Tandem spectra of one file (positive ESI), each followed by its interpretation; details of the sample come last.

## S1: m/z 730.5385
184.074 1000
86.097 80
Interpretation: The ion is C40H77NO8P+. Eluted at 2.6 min. Collision energy 30.
Assigned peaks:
- m/z 184.074 C5H15NO4P+
- m/z 86.097 C5H12N+

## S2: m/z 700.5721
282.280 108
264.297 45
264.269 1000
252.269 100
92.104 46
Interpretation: [M+H]+ of HexCer 18:1;O2/16:0, C40H77NO8 (rule-based lipid annotation). Eluted at 2.8 min. Collision energy 30.
Assigned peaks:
- m/z 282.280 C18H36NO+
- m/z 264.269 C18H34N+
- m/z 252.269 C17H34N+

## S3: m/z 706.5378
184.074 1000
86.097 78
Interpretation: Lipid PC 30:0 (C38H76NO8P, [M+H]+); chains and positions are not fixed. Eluted at 2.7 min. Collision energy 30.
Assigned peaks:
- m/z 184.074 C5H15NO4P+
- m/z 86.097 C5H12N+

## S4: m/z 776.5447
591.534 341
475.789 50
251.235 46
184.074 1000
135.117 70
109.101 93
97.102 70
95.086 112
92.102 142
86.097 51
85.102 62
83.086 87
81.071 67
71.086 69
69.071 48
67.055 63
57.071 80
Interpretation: phosphatidylserine; PS 35:1; C41H78NO10P; [M+H]+. Eluted at 2.6 min. Collision energy 30.
Assigned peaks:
- m/z 135.117 C10H15+
- m/z 109.101 C8H13+
- m/z 97.102 C7H13+
- m/z 95.086 C7H11+
- m/z 85.102 C6H13+
- m/z 83.086 C6H11+
- m/z 81.071 C6H9+
- m/z 71.086 C5H11+
- m/z 69.071 C5H9+
- m/z 67.055 C5H7+
- m/z 57.071 C4H9+

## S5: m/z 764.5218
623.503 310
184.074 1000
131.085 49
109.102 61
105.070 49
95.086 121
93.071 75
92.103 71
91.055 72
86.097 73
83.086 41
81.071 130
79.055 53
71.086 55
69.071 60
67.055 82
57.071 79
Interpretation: The ion is C41H76NNaO8P+. This ion alone may not settle the call. Eluted at 2.8 min. Collision energy 30.
Assigned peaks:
- m/z 623.503 C39H68NaO4+
- m/z 131.085 C10H11+
- m/z 109.102 C8H13+
- m/z 105.070 C8H9+
- m/z 95.086 C7H11+
- m/z 93.071 C7H9+
- m/z 91.055 C7H7+
- m/z 86.097 C5H12N+
- m/z 83.086 C6H11+
- m/z 81.071 C6H9+
- m/z 79.055 C6H7+
- m/z 71.086 C5H11+
- m/z 69.071 C5H9+
- m/z 67.055 C5H7+
- m/z 57.071 C4H9+

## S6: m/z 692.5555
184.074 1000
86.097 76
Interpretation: Lipid PC O-30:0 (C38H78NO7P, [M+H]+); chains and positions are not fixed. Eluted at 2.8 min. Collision energy 30.
Assigned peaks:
- m/z 184.074 C5H15NO4P+
- m/z 86.097 C5H12N+

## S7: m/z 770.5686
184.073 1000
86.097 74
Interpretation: The ion is C43H81NO8P+. Eluted at 2.7 min. Collision energy 30.
Assigned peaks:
- m/z 184.073 C5H15NO4P+
- m/z 86.097 C5H12N+

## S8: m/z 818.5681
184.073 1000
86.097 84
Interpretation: The ion is C47H81NO8P+. Class: Glycerophospholipids. Eluted at 2.7 min. Collision energy 30.
Assigned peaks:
- m/z 184.073 C5H15NO4P+
- m/z 86.097 C5H12N+

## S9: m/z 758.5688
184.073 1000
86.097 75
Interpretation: Lipid PC 34:2 (C42H80NO8P, [M+H]+); chains and positions are not fixed. Eluted at 2.8 min. Collision energy 30.
Assigned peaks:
- m/z 184.073 C5H15NO4P+
- m/z 86.097 C5H12N+

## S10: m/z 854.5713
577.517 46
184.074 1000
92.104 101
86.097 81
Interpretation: Fragments are those of a phosphatidylcholine. Mass fits PC 42:10, C50H80NO8P, as [M+H]+. Eluted at 2.6 min. Collision energy 30.
Assigned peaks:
- m/z 184.074 C5H15NO4P+
- m/z 86.097 C5H12N+

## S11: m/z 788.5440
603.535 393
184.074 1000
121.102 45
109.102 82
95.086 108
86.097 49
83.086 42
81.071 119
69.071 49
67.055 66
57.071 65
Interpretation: The ion is C40H80NNaO10P+. This ion alone may not settle the call. Eluted at 2.6 min. Collision energy 30.
Assigned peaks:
- m/z 603.535 C37H72NaO4+
- m/z 121.102 C9H13+
- m/z 109.102 C8H13+
- m/z 95.086 C7H11+
- m/z 86.097 C5H12N+
- m/z 83.086 C6H11+
- m/z 81.071 C6H9+
- m/z 69.071 C5H9+
- m/z 67.055 C5H7+
- m/z 57.071 C4H9+

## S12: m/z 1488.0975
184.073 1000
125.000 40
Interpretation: Tentative composition C82H157N2O16P2+. Eluted at 2.7 min. Collision energy 30.
Assigned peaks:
- m/z 184.073 C5H15NO4P+
- m/z 125.000 C2H6O4P+

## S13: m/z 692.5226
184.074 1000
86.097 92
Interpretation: Fragments are those of a phosphatidylcholine. Mass fits PC 29:0, C37H74NO8P, as [M+H]+. Eluted at 2.6 min. Collision energy 30.
Assigned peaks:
- m/z 184.074 C5H15NO4P+
- m/z 86.097 C5H12N+

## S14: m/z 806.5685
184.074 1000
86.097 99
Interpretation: Level 3: PC 38:6 | C46H80NO8P | [M+H]+. Eluted at 2.7 min. Collision energy 30.
Assigned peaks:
- m/z 184.074 C5H15NO4P+
- m/z 86.097 C5H12N+

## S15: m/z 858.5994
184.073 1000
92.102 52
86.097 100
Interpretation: Fragments are those of a phosphatidylcholine. Mass fits PC 42:8, C50H84NO8P, as [M+H]+. Eluted at 2.8 min. Collision energy 30.
Assigned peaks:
- m/z 184.073 C5H15NO4P+
- m/z 86.097 C5H12N+

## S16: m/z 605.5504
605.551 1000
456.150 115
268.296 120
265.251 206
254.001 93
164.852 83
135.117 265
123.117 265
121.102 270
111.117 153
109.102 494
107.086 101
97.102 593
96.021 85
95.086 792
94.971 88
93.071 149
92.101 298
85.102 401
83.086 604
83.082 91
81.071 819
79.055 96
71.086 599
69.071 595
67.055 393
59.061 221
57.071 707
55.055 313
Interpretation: Likely formula C39H74O5 ([M+H-H2O]+, ion C39H73O4+). Eluted at 2.7 min. Collision energy 30.
Assigned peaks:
- m/z 605.551 C39H73O4+ (precursor)
- m/z 135.117 C10H15+
- m/z 123.117 C9H15+
- m/z 121.102 C9H13+
- m/z 111.117 C8H15+
- m/z 109.102 C8H13+
- m/z 107.086 C8H11+
- m/z 97.102 C7H13+
- m/z 96.021 C5H4O2+•
- m/z 95.086 C7H11+
- m/z 93.071 C7H9+
- m/z 85.102 C6H13+
- m/z 83.086 C6H11+
- m/z 81.071 C6H9+
- m/z 79.055 C6H7+
- m/z 71.086 C5H11+
- m/z 69.071 C5H9+
- m/z 67.055 C5H7+
- m/z 57.071 C4H9+
- m/z 55.055 C4H7+

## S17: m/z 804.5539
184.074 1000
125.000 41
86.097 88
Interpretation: Fragments are those of a phosphatidylcholine. Mass fits PC 38:7, C46H78NO8P, as [M+H]+. Eluted at 2.6 min. Collision energy 30.
Assigned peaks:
- m/z 184.074 C5H15NO4P+
- m/z 125.000 C2H6O4P+
- m/z 86.097 C5H12N+

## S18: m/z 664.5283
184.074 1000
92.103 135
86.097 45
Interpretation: ether phosphatidylcholine; PC O-28:0; C36H74NO7P; [M+H]+. Eluted at 2.6 min. Collision energy 30.
Assigned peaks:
- m/z 184.074 C5H15NO4P+
- m/z 86.097 C5H12N+

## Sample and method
Source: Homo sapiens
Acquired on: Thermo Q Exactive Orbitrap
This injection: material: melanoma cells; extract: methanol; strain: A375; method: positive ion mode, C18 reversed phase; chromatography: Reversed phase; Phenomenex Kinetex C18 (30 x 2.1mm,1.7 um)
Dataset: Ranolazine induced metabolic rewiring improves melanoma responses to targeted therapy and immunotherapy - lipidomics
